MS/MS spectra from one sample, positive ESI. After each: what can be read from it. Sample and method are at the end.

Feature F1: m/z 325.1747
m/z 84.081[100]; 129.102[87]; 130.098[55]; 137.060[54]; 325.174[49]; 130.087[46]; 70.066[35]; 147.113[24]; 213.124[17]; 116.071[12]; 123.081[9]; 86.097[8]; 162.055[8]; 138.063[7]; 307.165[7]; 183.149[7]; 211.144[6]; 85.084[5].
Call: C16H25N2O5+; most likely C16H24N2O5 as [M+H]+. No structure assigned. Likely class: Carboxylic acids and derivatives. Confidence 0.91. Observed at 58 s.
Peak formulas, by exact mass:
  70.066: C4H8N+
  84.081: C5H10N+
  86.097: C5H12N+
  116.071: C5H10NO2+
  123.081: C8H11O+
  129.102: C6H13N2O+
  130.087: C6H12NO2+
  137.060: C8H9O2+
  147.113: C6H15N2O2+
  162.055: C9H8NO2+
  183.149: C10H19N2O+
  211.144: C11H19N2O2+
  213.124: C10H17N2O3+
  307.165: C16H23N2O4+
  325.174: C16H25N2O5+ (precursor)
Candidates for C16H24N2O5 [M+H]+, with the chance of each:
  COc1cc(CCC(=O)NC(CCCCN)C(=O)O)ccc1O (in silico) (9%)
  COc1ccc(CCC(=O)NC(CCCCN)C(=O)O)cc1O (in silico) (3%)
  other (88%)

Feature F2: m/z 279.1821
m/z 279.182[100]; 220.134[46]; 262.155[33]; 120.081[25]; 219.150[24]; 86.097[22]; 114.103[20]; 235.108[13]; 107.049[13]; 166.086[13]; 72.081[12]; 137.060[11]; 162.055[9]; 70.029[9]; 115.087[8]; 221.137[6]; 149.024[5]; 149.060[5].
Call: C14H23N4O2+; most likely C14H22N4O2 as [M+H]+. No structure assigned. Confidence 0.92. Observed at 70 s.
Peak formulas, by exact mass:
  70.029: C3H4NO+
  72.081: C4H10N+
  86.097: C5H12N+
  107.049: C7H7O+
  114.103: C5H12N3+
  115.087: C5H11N2O+
  120.081: C8H10N+
  137.060: C8H9O2+
  149.060: C9H9O2+
  162.055: C9H8NO2+
  166.086: C9H12NO2+
  219.150: C13H19N2O+
  220.134: C13H18NO2+
  262.155: C14H20N3O2+
  279.182: C14H23N4O2+ (precursor)
Candidates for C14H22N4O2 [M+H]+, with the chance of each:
  N=C(N)NCCCCNC(=O)CCc1ccc(O)cc1 (in silico) (22%)
  other (78%)

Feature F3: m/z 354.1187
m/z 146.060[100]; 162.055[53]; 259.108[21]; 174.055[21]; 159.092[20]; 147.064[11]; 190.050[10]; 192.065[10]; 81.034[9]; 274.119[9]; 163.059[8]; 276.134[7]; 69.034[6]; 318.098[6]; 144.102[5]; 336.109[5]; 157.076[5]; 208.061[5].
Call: C16H20NO8+; most likely C16H19NO8 as [M+H]+. No structure assigned. Confidence 0.98. Observed at 67 s.
Peak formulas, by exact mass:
  69.034: C4H5O+
  81.034: C5H5O+
  144.102: C7H14NO2+
  146.060: C9H8NO+
  162.055: C9H8NO2+
  174.055: C10H8NO2+
  190.050: C10H8NO3+
  192.065: C10H10NO3+
  208.061: C10H10NO4+
  318.098: C16H16NO6+
  336.109: C16H18NO7+
Candidates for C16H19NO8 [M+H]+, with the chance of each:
  O=C(Cc1c[nH]c2ccc(O)cc12)OC1C(O)C(O)C(O)C(O)C1O (in silico) (12%)
  2-oxindole-3-acetyl-glucose, O=C(CC1C(=O)Nc2ccccc21)OC1OC(CO)C(O)C(O)C1O (7%)
  other (81%)

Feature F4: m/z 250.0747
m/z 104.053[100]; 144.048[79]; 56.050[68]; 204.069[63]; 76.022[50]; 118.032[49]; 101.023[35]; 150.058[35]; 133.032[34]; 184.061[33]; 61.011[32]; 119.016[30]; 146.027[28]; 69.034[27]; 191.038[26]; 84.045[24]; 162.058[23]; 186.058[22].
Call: C9H16NO5S+; most likely C9H15NO5S as [M+H]+. No structure assigned. Likely class: Carboxylic acids and derivatives. Confidence 0.97. Observed at 80 s.
Peak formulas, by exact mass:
  56.050: C3H6N+
  61.011: C2H5S+
  69.034: C4H5O+
  76.022: C2H6NS+
  84.045: C4H6NO+
  101.023: C4H5O3+
  104.053: C4H10NS+
  118.032: C4H8NOS+
  119.016: C4H7O2S+
  133.032: C5H9O2S+
  144.048: C6H10NOS+
  146.027: C5H8NO2S+
  150.058: C5H12NO2S+
  162.058: C6H12NO2S+
  184.061: C8H10NO4+
  186.058: C8H12NO2S+
  191.038: C7H11O4S+
  204.069: C8H14NO3S+

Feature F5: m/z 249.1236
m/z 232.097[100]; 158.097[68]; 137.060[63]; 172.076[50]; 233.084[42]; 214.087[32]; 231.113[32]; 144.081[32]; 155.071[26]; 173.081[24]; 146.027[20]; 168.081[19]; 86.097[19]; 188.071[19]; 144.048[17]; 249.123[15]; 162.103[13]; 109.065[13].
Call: Ion formula C13H17N2O3+; adduct and structure open. Confidence 0.97. Observed at 76 s.
Peak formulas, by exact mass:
  86.097: C5H12N+
  109.065: C7H9O+
  137.060: C8H9O2+
  144.081: C10H10N+
  155.071: C8H11O3+
  158.097: C11H12N+
  168.081: C12H10N+
  172.076: C11H10NO+
  188.071: C11H10NO2+
  214.087: C13H12NO2+
  231.113: C13H15N2O2+
  232.097: C13H14NO3+
  249.123: C13H17N2O3+ (precursor)

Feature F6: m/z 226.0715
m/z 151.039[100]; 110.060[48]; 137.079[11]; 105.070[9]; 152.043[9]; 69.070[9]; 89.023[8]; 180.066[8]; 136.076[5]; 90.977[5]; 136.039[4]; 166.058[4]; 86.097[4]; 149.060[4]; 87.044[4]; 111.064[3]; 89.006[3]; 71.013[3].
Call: C10H12NO5+; most likely C10H11NO5 as [M+H]+. No structure assigned. Confidence 0.93. Observed at 71 s.
Peak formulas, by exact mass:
  69.070: C5H9+
  89.023: C3H5O3+
  105.070: C8H9+
  110.060: C6H8NO+
  136.039: C7H6NO2+
  136.076: C8H10NO+
  151.039: C8H7O3+
  180.066: C9H10NO3+

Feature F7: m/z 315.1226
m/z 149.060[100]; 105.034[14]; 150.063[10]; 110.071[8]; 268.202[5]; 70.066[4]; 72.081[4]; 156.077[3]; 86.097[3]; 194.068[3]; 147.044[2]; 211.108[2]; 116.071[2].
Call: No annotation. Observed at 65 s.

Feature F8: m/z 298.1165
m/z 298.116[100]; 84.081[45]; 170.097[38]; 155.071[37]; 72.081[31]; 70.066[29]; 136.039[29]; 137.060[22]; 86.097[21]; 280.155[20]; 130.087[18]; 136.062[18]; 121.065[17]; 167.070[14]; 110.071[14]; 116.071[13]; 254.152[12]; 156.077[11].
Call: Ion formula C14H17N3NaO3+; adduct and structure open. Likely class: Carboxylic acids and derivatives. Another ion of the same compound would help confirm this. Confidence 0.98. Observed at 76 s.
Peak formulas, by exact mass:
  70.066: C4H8N+
  72.081: C4H10N+
  84.081: C5H10N+
  86.097: C5H12N+
  110.071: C5H8N3+
  116.071: C5H10NO2+
  121.065: C8H9O+
  130.087: C6H12NO2+
  136.039: C7H6NO2+
  137.060: C8H9O2+
  155.071: C8H11O3+
  156.077: C6H10N3O2+
  167.070: C9H11O3+
  170.097: C12H12N+
  298.116: C14H17N3NaO3+ (precursor)

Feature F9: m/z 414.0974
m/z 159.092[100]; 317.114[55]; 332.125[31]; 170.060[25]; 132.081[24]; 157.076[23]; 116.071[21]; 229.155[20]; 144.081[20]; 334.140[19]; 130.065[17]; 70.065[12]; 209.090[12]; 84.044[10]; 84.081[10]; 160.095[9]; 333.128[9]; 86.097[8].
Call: C16H20N3O8S+; most likely C16H19N3O8S as [M+H]+. No structure assigned. Likely class: Carboxylic acids and derivatives. Confidence 0.96. Observed at 60 s.
Peak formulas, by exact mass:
  70.065: C4H8N+
  84.044: C4H6NO+
  84.081: C5H10N+
  86.097: C5H12N+
  116.071: C5H10NO2+
  130.065: C9H8N+
  132.081: C9H10N+
  144.081: C10H10N+
  157.076: C10H9N2+
  159.092: C10H11N2+
  317.114: C16H17N2O5+
  332.125: C16H18N3O5+
  334.140: C16H20N3O5+
Candidates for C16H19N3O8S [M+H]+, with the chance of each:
  O=C(O)CCC(NC(=O)C(Cc1c[nH]c2ccccc12)NS(=O)(=O)O)C(=O)O (in silico) (7%)
  NC(Cc1c[nH]c2ccccc12)C(=O)NC(CCC(=O)OS(=O)(=O)O)C(=O)O (in silico) (4%)
  NC(Cc1cn(S(=O)(=O)O)c2ccccc12)C(=O)NC(CCC(=O)O)C(=O)O (in silico) (3%)
  other (86%)

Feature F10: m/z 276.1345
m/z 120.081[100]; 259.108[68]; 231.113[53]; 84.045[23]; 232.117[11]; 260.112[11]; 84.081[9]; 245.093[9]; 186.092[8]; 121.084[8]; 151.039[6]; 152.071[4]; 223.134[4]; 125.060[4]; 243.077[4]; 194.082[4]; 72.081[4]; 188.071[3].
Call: Ion formula C14H18N3O3+; adduct and structure open. Likely class: Carboxylic acids and derivatives. Confidence 1.00. Observed at 75 s.
Peak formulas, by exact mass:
  84.045: C4H6NO+
  84.081: C5H10N+
  120.081: C8H10N+
  151.039: C8H7O3+
  186.092: C12H12NO+
  231.113: C13H15N2O2+
  245.093: C13H13N2O3+
  259.108: C14H15N2O3+
Candidates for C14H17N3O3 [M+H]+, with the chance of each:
  Cyclo(S-Phe-S-Gln), NC(=O)CCC1NC(=O)C(Cc2ccccc2)NC1=O (30%)
  other (70%)

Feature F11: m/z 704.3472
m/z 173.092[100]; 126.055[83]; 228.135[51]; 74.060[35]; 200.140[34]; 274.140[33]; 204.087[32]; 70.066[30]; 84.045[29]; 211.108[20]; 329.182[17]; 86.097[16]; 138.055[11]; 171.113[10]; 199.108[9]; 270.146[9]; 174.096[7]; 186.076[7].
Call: C29H50N7O13+; most likely C29H49N7O13 as [M+H]+. No structure assigned. Likely class: Carboxylic acids and derivatives. Confidence 0.93. Observed at 63 s.
Peak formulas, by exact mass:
  70.066: C4H8N+
  74.060: C3H8NO+
  84.045: C4H6NO+
  86.097: C5H12N+
  126.055: C6H8NO2+
  138.055: C7H8NO2+
  171.113: C8H15N2O2+
  173.092: C7H13N2O3+
  186.076: C8H12NO4+
  199.108: C9H15N2O3+
  200.140: C9H18N3O2+
  204.087: C8H14NO5+
  211.108: C10H15N2O3+
  228.135: C10H18N3O3+
  270.146: C12H20N3O4+
  274.140: C11H20N3O5+

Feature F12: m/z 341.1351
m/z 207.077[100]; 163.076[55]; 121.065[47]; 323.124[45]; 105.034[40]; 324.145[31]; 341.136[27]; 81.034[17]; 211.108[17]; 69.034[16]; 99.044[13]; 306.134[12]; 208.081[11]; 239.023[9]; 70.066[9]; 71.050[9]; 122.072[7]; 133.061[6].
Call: C15H21N2O7+; most likely C15H20N2O7 as [M+H]+. No structure assigned. Confidence 0.76. Observed at 54 s.
Peak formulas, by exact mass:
  69.034: C4H5O+
  70.066: C4H8N+
  71.050: C4H7O+
  81.034: C5H5O+
  99.044: C5H7O2+
  105.034: C7H5O+
  121.065: C8H9O+
  133.061: C4H9N2O3+
  163.076: C10H11O2+
  207.077: C10H11N2O3+
  211.108: C10H15N2O3+
  323.124: C15H19N2O6+
  341.136: C15H21N2O7+ (precursor)
Candidates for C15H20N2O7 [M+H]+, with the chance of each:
  Cc1cc2[nH]c(=O)c(=O)n(CC(O)C(O)C(O)CO)c2cc1CO (in silico) (9%)
  Cc1cc2[nH]c(=O)c(=O)n(CC(O)C(O)C(O)CO)c2c(O)c1C (in silico) (3%)
  other (88%)

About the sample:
Organism: Mus musculus
Mass spectrometer: Q Exactive
Study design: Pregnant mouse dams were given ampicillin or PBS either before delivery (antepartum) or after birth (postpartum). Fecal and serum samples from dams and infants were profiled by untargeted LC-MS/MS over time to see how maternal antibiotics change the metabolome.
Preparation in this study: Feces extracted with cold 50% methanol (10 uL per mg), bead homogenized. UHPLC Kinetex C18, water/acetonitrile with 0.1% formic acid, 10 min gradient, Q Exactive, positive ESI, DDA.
Material: feces
Method: C18 positive mode DDA Q Exactive
Study: Maternal Infant Mouse Antibiotics
